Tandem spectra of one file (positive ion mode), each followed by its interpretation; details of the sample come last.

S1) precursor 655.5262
strong (>30%): 131.0816 [C5H11N2O2+] 379.2959 [C22H39N2O3+]
medium (5-30%): 114.0551 [C5H8NO2+] 249.2217 [C17H29O+] 361.2855 380.2995 397.3065 [C22H41N2O4+]
weak (<5%): 132.0849 316.2632 398.3101 637.5143 655.5268 [precursor]
Interpretation: Ion C37H71N2O7+, likely [M+H]+ of C37H70N2O7; structure open. Class: Carboxylic acids and derivatives. Elutes at 493 s.

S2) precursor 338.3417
strong (>30%): 109.1013 [C8H13+] 121.1013 [C9H13+] 135.1169 [C10H15+] 209.0785 303.3049 [C22H39+] 321.3155 [C22H41O+] 338.3420 [precursor]
medium (5-30%): 100.0757 [C5H10NO+] 107.0856 [C8H11+] 109.0644 111.0804 111.1169 [C8H15+] 114.0913 [C6H12NO+] 123.0415 123.0802 123.1167 [C9H15+] 125.0960 [C8H13O+] 125.1325 128.1069 [C7H14NO+] 137.0572 137.1321 [C10H17+] 142.1224 [C8H16NO+] 149.1325 [C11H17+] 153.1276 [C10H17O+] 163.1481 [C12H19+] 247.2420 255.8990 304.3083
Interpretation: C22H43NO, [M+H]+: FA 22:1 amide or an isomer (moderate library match). Compound class: fatty acid amide. Elutes at 495 s.

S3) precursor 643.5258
strong (>30%): 131.0816 [C5H11N2O2+] 367.2957 [C21H39N2O3+]
medium (5-30%): 114.0550 [C5H8NO2+] 349.2852 [C21H37N2O2+] 368.2991 381.3114 [C22H41N2O3+] 385.3063 [C21H41N2O4+]
weak (<5%): 237.2214 304.2636 [C20H34NO+] 386.3097 625.5155 [C36H69N2O6+] 643.5261 [precursor]
Interpretation: Ion formula probably C36H71N2O7+. Class: Carboxylic acids and derivatives. Elutes at 496 s.

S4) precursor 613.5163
strong (>30%): 115.0867 [C5H11N2O+] 131.0816 [C5H11N2O2+] 353.2802 [C20H37N2O3+] 371.2906 [C20H39N2O4+]
medium (5-30%): 109.1015 [C8H13+] 114.0551 [C5H8NO2+] 123.0416 335.2697 [C20H35N2O2+] 337.2849 [C20H37N2O2+] 338.2697 [C20H36NO3+] 354.2834 355.2960 [C20H39N2O3+] 367.2956 [C21H39N2O3+] 372.2942 595.5043 [C35H67N2O5+] 613.5168 [precursor]
weak (<5%): 121.1012 123.0804 123.1168 133.0860 135.1171 223.2059 290.2483 319.2743 351.3010 356.2985 577.4942
Interpretation: Ion C35H69N2O6+, likely [M+H]+ of C35H68N2O6; structure open. Elutes at 499 s.

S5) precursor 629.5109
strong (>30%): 131.0816 [C5H11N2O2+] 353.2802 [C20H37N2O3+]
medium (5-30%): 114.0550 [C5H8NO2+] 115.0866 [C5H11N2O+] 354.2836 367.2959 [C21H39N2O3+] 371.2906 [C20H39N2O4+] 629.5093 [precursor]
weak (<5%): 109.1012 123.0417 132.0849 133.0860 335.2696 [C20H35N2O2+] 352.3046 368.2998 385.3072 [C21H41N2O4+] 611.4992 [C35H67N2O6+]
Interpretation: Ion C35H69N2O7+, likely [M+H]+ of C35H68N2O7; structure open. Elutes at 500 s.

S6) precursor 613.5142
strong (>30%): 115.0867 [C5H11N2O+] 131.0816 [C5H11N2O2+] 353.2803 [C20H37N2O3+] 371.2912 [C20H39N2O4+]
medium (5-30%): 109.1012 [C8H13+] 114.0551 [C5H8NO2+] 123.0416 123.0802 [C8H11O+] 123.1168 [C9H15+] 133.0860 137.0574 335.2703 [C20H35N2O2+] 337.2852 [C20H37N2O2+] 338.2696 [C20H36NO3+] 354.2835 355.2956 [C20H39N2O3+] 367.2959 [C21H39N2O3+] 385.3060 [C21H41N2O4+] 613.5133 [precursor]
weak (<5%): 181.0837 205.1949 223.2057 235.1308 237.1106 290.2480 338.2881 372.2928 595.5046 [C35H67N2O5+]
Interpretation: Ion C35H69N2O6+, likely [M+H]+ of C35H68N2O6; structure open. Elutes at 503 s.

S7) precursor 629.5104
strong (>30%): 131.0816 [C5H11N2O2+] 353.2803 [C20H37N2O3+]
medium (5-30%): 114.0551 [C5H8NO2+] 115.0868 [C5H11N2O+] 335.2693 [C20H35N2O2+] 354.2840 367.2961 [C21H39N2O3+] 371.2908 [C20H39N2O4+]
weak (<5%): 109.1013 123.0417 123.0804 290.2480 368.2992 372.2946 385.3060 611.4995 [C35H67N2O6+] 629.5128 [precursor]
Interpretation: Ion C35H69N2O7+, likely [M+H]+ of C35H68N2O7; structure open. Elutes at 505 s.

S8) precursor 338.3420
strong (>30%): 109.1013 [C8H13+] 303.3047 [C22H39+] 321.3153 [C22H41O+] 338.3420 [precursor]
medium (5-30%): 100.0757 [C5H10NO+] 107.0855 [C8H11+] 111.0805 111.1169 [C8H15+] 114.0914 [C6H12NO+] 121.1012 [C9H13+] 123.0804 123.1168 [C9H15+] 125.0961 [C8H13O+] 125.1324 128.1070 [C7H14NO+] 135.1169 [C10H15+] 137.1325 [C10H17+] 139.1118 [C9H15O+] 142.1228 [C8H16NO+] 149.1326 [C11H17+] 153.1274 [C10H17O+] 163.1484 [C12H19+] 177.1639 [C13H21+] 191.1792 205.1951 209.0787 223.0940 298.3104
Interpretation: Tentative: FA 22:1 amide (C22H43NO, [M+H]+). Class: fatty acid amide. Elutes at 506 s.

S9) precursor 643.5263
strong (>30%): 131.0816 [C5H11N2O2+] 367.2958 [C21H39N2O3+]
medium (5-30%): 114.0551 [C5H8NO2+] 115.0867 [C5H11N2O+] 349.2853 [C21H37N2O2+] 368.2992 381.3114 [C22H41N2O3+] 385.3064 [C21H41N2O4+]
weak (<5%): 237.2216 304.2637 [C20H34NO+] 386.3098 625.5157 [C36H69N2O6+] 643.5257 [precursor]
Interpretation: Ion C36H71N2O7+, likely [M+H]+ of C36H70N2O7; structure open. Class: Carboxylic acids and derivatives. Elutes at 506 s.

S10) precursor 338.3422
strong (>30%): 109.1013 [C8H13+] 111.1169 [C8H15+] 135.1169 [C10H15+] 149.1326 [C11H17+] 298.3107 303.3050 [C22H39+] 321.3156 [C22H41O+] 338.3421 [precursor]
medium (5-30%): 100.0758 107.0856 111.0806 114.0914 [C6H12NO+] 121.1013 [C9H13+] 123.0805 123.1171 [C9H15+] 125.0962 125.1326 [C9H17+] 128.1071 [C7H14NO+] 137.0573 137.1326 [C10H17+] 139.1117 [C9H15O+] 142.1227 [C8H16NO+] 163.1482 [C12H19+] 170.1539 [C10H20NO+] 177.1639 [C13H21+] 191.1793 205.1954 209.0787
Interpretation: [M+H]+ of C22H43NO. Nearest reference: FA 22:1 amide; the fit is partial. Double-bond position and branching are not determined. Belongs to fatty acid amide. Elutes at 511 s.

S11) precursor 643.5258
strong (>30%): 131.0816 [C5H11N2O2+] 367.2960 [C21H39N2O3+]
medium (5-30%): 114.0551 [C5H8NO2+] 115.0867 [C5H11N2O+] 349.2853 [C21H37N2O2+] 368.2994 381.3118 [C22H41N2O3+] 385.3065 [C21H41N2O4+]
weak (<5%): 237.2216 304.2646 386.3105 625.5165 643.5285 [precursor]
Interpretation: Ion C36H71N2O7+, likely [M+H]+ of C36H70N2O7; structure open. Class: Carboxylic acids and derivatives. Elutes at 511 s.

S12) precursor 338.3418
strong (>30%): 303.3047 [C22H39+] 321.3156 [C22H41O+] 338.3419 [precursor]
medium (5-30%): 100.0757 [C5H10NO+] 101.0597 107.0854 [C8H11+] 109.1013 [C8H13+] 111.0805 111.1169 [C8H15+] 114.0914 [C6H12NO+] 121.1011 [C9H13+] 123.0803 123.1170 [C9H15+] 128.1069 [C7H14NO+] 135.1169 [C10H15+] 137.1326 [C10H17+] 149.1328 [C11H17+] 153.1272 [C10H17O+] 163.1482 [C12H19+] 170.1541 [C10H20NO+] 177.1637 [C13H21+] 184.1694 [C11H22NO+] 209.0784 233.2272 254.2481 298.3109 315.0192 315.0483
Interpretation: Tentative: FA 22:1 amide (C22H43NO, [M+H]+). (fatty acid amide). Elutes at 516 s.

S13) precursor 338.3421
strong (>30%): 135.1169 [C10H15+] 149.1327 [C11H17+] 303.3049 [C22H39+] 321.3156 [C22H41O+] 338.3421 [precursor]
medium (5-30%): 100.0758 107.0856 109.1013 [C8H13+] 111.0805 111.1169 [C8H15+] 114.0914 [C6H12NO+] 121.1013 [C9H13+] 123.1169 [C9H15+] 125.0962 125.1326 [C9H17+] 128.1071 [C7H14NO+] 137.1326 [C10H17+] 139.1118 [C9H15O+] 142.1228 [C8H16NO+] 153.1276 [C10H17O+] 156.1385 [C9H18NO+] 163.1483 [C12H19+] 177.1639 [C13H21+] 191.1796 198.1854 [C12H24NO+] 205.1954 304.3082 322.3191
Interpretation: Lipid FA 22:1 amide (C22H43NO, [M+H]+), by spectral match. (fatty acid amide). Elutes at 534 s.

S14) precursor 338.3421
strong (>30%): 109.1013 [C8H13+] 135.1169 [C10H15+] 149.1326 [C11H17+] 303.3051 [C22H39+] 321.3156 [C22H41O+] 338.3422 [precursor]
medium (5-30%): 100.0757 107.0856 111.0806 111.1170 [C8H15+] 114.0913 [C6H12NO+] 121.1012 [C9H13+] 123.1169 [C9H15+] 125.0961 125.1328 [C9H17+] 128.1070 [C7H14NO+] 137.1324 [C10H17+] 139.1118 [C9H15O+] 142.1228 [C8H16NO+] 153.1275 [C10H17O+] 163.1481 [C12H19+] 177.1640 [C13H21+] 191.1794 209.0785 268.2636 [C17H34NO+] 315.0713 315.0865 322.3188
Interpretation: Tentative: FA 22:1 amide (C22H43NO, [M+H]+). Belongs to fatty acid amide. Elutes at 544 s.

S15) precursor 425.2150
strong (>30%): 123.0418 [C5H8NaO2+] 137.0575 [C6H10NaO2+] 181.0838 [C8H14NaO3+] 237.1101 [C11H18NaO4+] 295.1522 [C14H24NaO5+] 425.2144 [precursor]
medium (5-30%): 121.0624 [C6H10NaO+] 165.0520 [C7H10NaO3+] 177.0887 [C9H14NaO2+] 179.0679 [C8H12NaO3+] 179.1041 [C9H16NaO2+] 193.0836 [C9H14NaO3+] 195.0992 [C9H16NaO3+] 197.0784 [C8H14NaO4+] 205.0833 [C10H14NaO3+] 209.0788 [C9H14NaO4+] 221.1149 [C11H18NaO3+] 223.0942 [C10H16NaO4+] 235.0940 [C11H16NaO4+] 235.1312 [C12H20NaO3+] 251.1257 [C12H20NaO4+] 253.1048 [C11H18NaO5+] 255.1204 [C11H20NaO5+] 293.1350 [C14H22NaO5+] 295.1161 [C13H20NaO6+] 315.1184 351.1783 [C17H28NaO6+] 365.1942 [C18H30NaO6+]
Interpretation: Ion C20H34NaO8+, likely [M+Na]+ of C20H34O8; structure open. Elutes at 620 s.

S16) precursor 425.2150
strong (>30%): 123.0418 [C5H8NaO2+] 137.0574 [C6H10NaO2+] 181.0838 [C8H14NaO3+] 195.0994 [C9H16NaO3+] 237.1099 [C11H18NaO4+] 295.1523 [C14H24NaO5+] 425.2146 [precursor]
medium (5-30%): 121.0624 [C6H10NaO+] 151.0731 [C7H12NaO2+] 163.0731 [C8H12NaO2+] 165.0523 [C7H10NaO3+] 177.0886 [C9H14NaO2+] 179.0678 [C8H12NaO3+] 179.1047 [C9H16NaO2+] 181.0471 [C7H10NaO4+] 183.0630 [C7H12NaO4+] 193.0835 [C9H14NaO3+] 197.0783 [C8H14NaO4+] 209.0784 [C9H14NaO4+] 221.1157 [C11H18NaO3+] 223.0942 [C10H16NaO4+] 235.1306 [C12H20NaO3+] 251.1255 [C12H20NaO4+] 253.1043 [C11H18NaO5+] 255.1205 [C11H20NaO5+] 265.1045 [C12H18NaO5+] 293.1360 [C14H22NaO5+] 351.1775 [C17H28NaO6+]
Interpretation: Ion C20H34NaO8+, likely [M+Na]+ of C20H34O8; structure open. Elutes at 637 s.

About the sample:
Source: Bacillus sp. OV752
Instrument: Q Exactive
Study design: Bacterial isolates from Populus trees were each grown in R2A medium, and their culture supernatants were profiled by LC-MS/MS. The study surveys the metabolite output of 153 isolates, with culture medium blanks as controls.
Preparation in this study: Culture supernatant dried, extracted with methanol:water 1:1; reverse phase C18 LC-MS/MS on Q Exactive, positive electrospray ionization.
Material: culture supernatant
Medium: R2A
Method: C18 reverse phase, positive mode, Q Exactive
Strain: Bacillus sp. OV752
Extract: methanol-water (1:1)
Dataset: Populus trees 153 microbial isolates
Keywords: Populus tree, Plant-microbiome
Accession: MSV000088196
